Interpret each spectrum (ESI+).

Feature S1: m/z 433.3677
57.0706 (7, C4H9+), 69.0705 (18, C5H9+), 81.0705 (23, C6H9+), 90.9771 (8), 93.0704 (28, C7H9+), 95.0856 (30, C7H11+), 97.0653 (10, C6H9O+), 107.0856 (48, C8H11+), 109.1017 (23, C8H13+), 121.1011 (37, C9H13+), 123.1171 (8, C9H15+), 135.1175 (9, C10H15+), 145.1011 (15, C11H13+), 147.1179 (8, C11H15+), 149.1331 (10, C11H17+), 159.1177 (16, C12H15+), 161.1335 (8, C12H17+), 163.1487 (19, C12H19+), 173.1336 (16, C13H17+), 207.2110 (8, C15H27+), 219.2113 (77, C16H27+), 257.2273 (17, C19H29+ (loss of C9H20O3)), 285.2221 (17), 379.3362 (9, C28H43+ (loss of 3 H2O)), 397.3473 (100, C28H45O+ (loss of 2 H2O)), 397.3950 (7), 398.3505 (8), 415.3583 (34, C28H47O2+ (loss of H2O))
What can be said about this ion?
Composition C28H49O3+; not identified further. (p = 0.99). It comes off at 7.7 min.

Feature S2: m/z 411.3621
80.9481 (22), 81.0701 (26, C6H9+), 83.0858 (8, C6H11+), 95.0856 (47, C7H11+), 107.0856 (14, C8H11+), 109.1014 (57, C8H13+), 111.0805 (50, C7H11O+), 121.1018 (20, C9H13+), 123.1170 (34, C9H15+), 125.0963 (30, C8H13O+), 133.1014 (59, C10H13+), 135.1168 (13, C10H15+), 145.1014 (9, C11H13+), 147.1167 (25, C11H15+), 149.1326 (10, C11H17+), 159.1168 (10, C12H15+), 161.1323 (9, C12H17+), 163.1118 (8, C11H15O+), 185.1330 (44, C14H17+), 187.1473 (7), 216.9227 (9), 289.2540 (44, C20H33O+ (loss of C9H14)), 290.2586 (8), 301.2906 (9), 303.2683 (8, C21H35O+ (loss of C8H12)), 317.2820 (8), 393.3512 (47, C29H45+ (loss of H2O)), 411.3628 (100, C29H47O+ precursor)
What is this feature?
Composition C29H47O+; not identified further. (p = 0.99). It comes off at 7.7 min.

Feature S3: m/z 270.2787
57.0704 (19, C4H9+), 64.9779 (4), 71.0859 (17, C5H11+ (loss of C12H25NO)), 112.9805 (3), 158.1540 (42, C9H20NO+ (loss of C8H16)), 270.2791 (100, C17H36NO+ precursor)
Which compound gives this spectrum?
Ion C17H36NO+, likely [M+H]+ of C17H35NO; structure open. (p = 0.97). It comes off at 7.8 min.
Possible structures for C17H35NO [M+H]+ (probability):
N,N-bis(2-ethylhexyl)formamide, CCCCC(CC)CN(C=O)CC(CC)CCCC 28%
N,N-dioctylformamide, CCCCCCCCN(C=O)CCCCCCCC 6%
N-octylnonanamide, CCCCCCCCNC(=O)CCCCCCCC 4%
other 62%

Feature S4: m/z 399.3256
55.0552 (6, C4H7+), 57.0704 (7, C4H9+), 69.0702 (9, C5H9+), 81.0704 (7, C6H9+), 83.0857 (6, C6H11+), 95.0856 (28, C7H11+), 109.1013 (13, C8H13+), 121.1014 (21, C9H13+), 133.1013 (28, C10H13+), 157.1004 (7, C12H13+), 191.8838 (5), 199.0740 (10), 278.8989 (5), 331.1779 (5), 363.3055 (29, C27H39+ (loss of 2 H2O)), 381.3151 (100, C27H41O+ (loss of H2O)), 382.3200 (11), 399.3253 (24, C27H43O2+ precursor)
Annotation?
Composition C27H43O2+; not identified further. Class: Steroids and steroid derivatives. (p = 0.99). It comes off at 7.9 min.

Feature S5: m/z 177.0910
61.9722 (2), 119.0492 (12, C8H7O+ (loss of C3H6O)), 119.8528 (3), 121.0651 (11, C8H9O+ (loss of C3H4O)), 136.0221 (4), 139.9835 (3), 149.0964 (16, C10H13O+ (loss of CO)), 177.0914 (100, C11H13O2+ precursor)
What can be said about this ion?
Composition C11H13O2+; not identified further. (p = 0.99). It comes off at 8.0 min.

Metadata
Sample origin: Rattus norvegicus
Mass spectrometer: Q Exactive
Preparation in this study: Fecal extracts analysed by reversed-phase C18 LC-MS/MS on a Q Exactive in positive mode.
Material: feces
Setting: chronic disruption of rhythms
Treatment: control diet
Title: ONR Primary - Rat - fecal
